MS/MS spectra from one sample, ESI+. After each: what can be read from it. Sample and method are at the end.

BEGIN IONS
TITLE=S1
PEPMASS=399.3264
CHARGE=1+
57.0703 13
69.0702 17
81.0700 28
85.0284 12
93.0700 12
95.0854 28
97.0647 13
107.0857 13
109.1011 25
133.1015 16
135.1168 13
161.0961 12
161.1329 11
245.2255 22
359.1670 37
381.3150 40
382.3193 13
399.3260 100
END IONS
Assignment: Ion formula C27H43O2+; adduct and structure open. RT 5.7 min.
Peak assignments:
- m/z 399.3260 precursor
- m/z 381.3150 C27H41O+ (H2O lost)
- m/z 245.2255 C18H29+ (C9H14O2 lost)
- m/z 161.1329 C12H17+
- m/z 161.0961 C11H13O+
- m/z 135.1168 C10H15+
- m/z 133.1015 C10H13+
- m/z 109.1011 C8H13+
- m/z 107.0857 C8H11+
- m/z 97.0647 C6H9O+
- m/z 95.0854 C7H11+
- m/z 93.0700 C7H9+
- m/z 85.0284 C4H5O2+
- m/z 81.0700 C6H9+
- m/z 69.0702 C5H9+
- m/z 57.0703 C4H9+
Chance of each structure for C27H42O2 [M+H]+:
- CC(C)CCCC(C)C1CCC2C3CC(=O)C4CC(=O)C=CC4(C)C3CCC12C 17%
- CC(C)CCCC(C)C1CCC2C3CC=C4CC(=O)CCC4(C)C3C(=O)CC12C 15%
- 7-Oxo-cholestenone, CC(C)CCCC(C)C1CCC2C3C(=O)C=C4CC(=O)CCC4(C)C3CCC12C 8%
- CC(C)CCCC(C)C1CCC2C3C=CC4=C(O)C(=O)CCC4(C)C3CCC12C 7%
- other 53%

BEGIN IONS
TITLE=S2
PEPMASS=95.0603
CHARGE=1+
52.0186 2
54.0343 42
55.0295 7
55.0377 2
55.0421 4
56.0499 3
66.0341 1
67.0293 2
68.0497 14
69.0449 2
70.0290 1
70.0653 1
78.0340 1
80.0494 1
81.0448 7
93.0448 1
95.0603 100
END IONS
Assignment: Ion formula C5H7N2+; adduct and structure open. RT 5.8 min.
Peak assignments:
- m/z 95.0603 precursor
- m/z 81.0448 C4H5N2+ (CH2 lost)
- m/z 69.0449 C3H5N2+ (C2H2 lost)
- m/z 68.0497 C4H6N+ (HCN lost)
- m/z 67.0293 C3H3N2+ (C2H4 lost)
- m/z 56.0499 C3H6N+ (C2HN lost)
- m/z 55.0295 C2H3N2+ (C3H4 lost)
- m/z 54.0343 C3H4N+ (C2H3N lost)

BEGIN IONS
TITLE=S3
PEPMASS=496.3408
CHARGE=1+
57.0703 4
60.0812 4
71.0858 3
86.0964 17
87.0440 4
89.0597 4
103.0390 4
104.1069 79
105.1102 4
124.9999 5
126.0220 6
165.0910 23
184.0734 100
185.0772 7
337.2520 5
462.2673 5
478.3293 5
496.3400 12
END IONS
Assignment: lysophosphatidylcholine; LPC 16:0; C24H50NO7P; [M+H]+. Branching and the place of the chain on the backbone are not determined. RT 5.5 min.
Peak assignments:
- m/z 496.3400 precursor
- m/z 478.3293 C24H49NO6P+ (H2O lost)
- m/z 337.2520 C17H38O4P+ (C7H13NO3 lost)
- m/z 184.0734 C5H15NO4P+
- m/z 165.0910 C10H13O2+
- m/z 124.9999 C2H6O4P+
- m/z 104.1069 C5H14NO+
- m/z 103.0390 C4H7O3+
- m/z 86.0964 C5H12N+
- m/z 60.0812 C3H10N+
- m/z 57.0703 C4H9+

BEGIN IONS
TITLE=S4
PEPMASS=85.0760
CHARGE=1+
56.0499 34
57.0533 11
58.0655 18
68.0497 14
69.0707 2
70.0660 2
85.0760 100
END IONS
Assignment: Ion formula C4H9N2+; adduct and structure open. RT 5.7 min.
Peak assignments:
- m/z 85.0760 precursor
- m/z 68.0497 C4H6N+ (NH3 lost)
- m/z 58.0655 C3H8N+ (HCN lost)
- m/z 56.0499 C3H6N+ (CH3N lost)

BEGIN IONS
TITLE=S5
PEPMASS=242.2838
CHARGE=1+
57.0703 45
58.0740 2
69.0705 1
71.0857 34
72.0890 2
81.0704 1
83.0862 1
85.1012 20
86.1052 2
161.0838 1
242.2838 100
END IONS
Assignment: Ion formula C16H36N+; adduct and structure open. RT 5.6 min.
Peak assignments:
- m/z 242.2838 precursor
- m/z 85.1012 C6H13+ (C10H23N lost)
- m/z 71.0857 C5H11+ (C11H25N lost)
- m/z 57.0703 C4H9+ (C12H27N lost)

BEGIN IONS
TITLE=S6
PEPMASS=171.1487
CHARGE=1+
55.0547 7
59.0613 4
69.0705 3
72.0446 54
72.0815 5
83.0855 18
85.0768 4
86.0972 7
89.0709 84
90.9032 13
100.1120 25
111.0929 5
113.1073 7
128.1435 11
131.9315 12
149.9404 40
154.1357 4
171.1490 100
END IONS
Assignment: C9H19N2O+; most likely C9H18N2O as [M+H]+. No structure assigned. RT 5.6 min.
Peak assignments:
- m/z 171.1490 precursor
- m/z 128.1435 C8H18N+ (HNCO lost)
- m/z 113.1073 C6H13N2+ (C3H6O lost)
- m/z 111.0929 C6H11N2+ (C3H8O lost)
- m/z 100.1120 C6H14N+ (C3H5NO lost)
- m/z 89.0709 C3H9N2O+ (C6H10 lost)
- m/z 86.0972 C5H12N+ (C4H7NO lost)
- m/z 85.0768 C4H9N2+ (C5H10O lost)
- m/z 83.0855 C6H11+ (C3H8N2O lost)
- m/z 72.0815 C4H10N+ (C5H9NO lost)
- m/z 72.0446 C3H6NO+ (C6H13N lost)
- m/z 59.0613 C2H7N2+ (C7H12O lost)
- m/z 55.0547 C4H7+ (C5H12N2O lost)

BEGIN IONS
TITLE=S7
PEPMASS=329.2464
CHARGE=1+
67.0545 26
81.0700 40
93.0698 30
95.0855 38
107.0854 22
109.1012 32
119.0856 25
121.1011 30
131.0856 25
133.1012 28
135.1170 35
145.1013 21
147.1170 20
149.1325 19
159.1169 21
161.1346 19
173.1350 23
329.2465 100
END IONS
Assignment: Ion formula C22H33O2+; adduct and structure open. RT 5.7 min.
Peak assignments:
- m/z 329.2465 precursor
- m/z 159.1169 C12H15+ (C10H18O2 lost)
- m/z 149.1325 C11H17+ (C11H16O2 lost)
- m/z 147.1170 C11H15+ (C11H18O2 lost)
- m/z 145.1013 C11H13+ (C11H20O2 lost)
- m/z 135.1170 C10H15+ (C12H18O2 lost)
- m/z 133.1012 C10H13+ (C12H20O2 lost)
- m/z 131.0856 C10H11+ (C12H22O2 lost)
- m/z 121.1011 C9H13+
- m/z 119.0856 C9H11+
- m/z 109.1012 C8H13+
- m/z 107.0854 C8H11+
- m/z 95.0855 C7H11+
- m/z 93.0698 C7H9+
- m/z 81.0700 C6H9+
- m/z 67.0545 C5H7+

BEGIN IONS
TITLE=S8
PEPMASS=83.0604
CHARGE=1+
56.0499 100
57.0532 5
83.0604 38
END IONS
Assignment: C4H7N2+; most likely C4H6N2 as [M+H]+. No structure assigned. RT 5.7 min.
Peak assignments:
- m/z 83.0604 precursor
- m/z 56.0499 C3H6N+ (HCN lost)
Chance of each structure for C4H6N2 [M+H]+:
- Fomepizole, Cc1cn[nH]c1 39%
- 4-methylimidazole, Cc1cnc[nH]1 9%
- other 52%

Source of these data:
Organism: Mus musculus
MS platform: Q-Exactive
Preparation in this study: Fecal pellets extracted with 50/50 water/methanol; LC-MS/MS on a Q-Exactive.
Setting: In chamber
Extract: 50/50 water/methanol
Cage: 9
Latitude and longitude as deposited: 32.84 N, 117.26 W
Time: collection 6
Genotype: LDLR knockout
Medium: high-fat diet
Dose: 4 weeks
Treatment: intermittent hypoxia (IHH)
Material: feces
Dataset: Mouse Fecal Metabolites
Keywords: Mouse, Fecal, Feces
Repository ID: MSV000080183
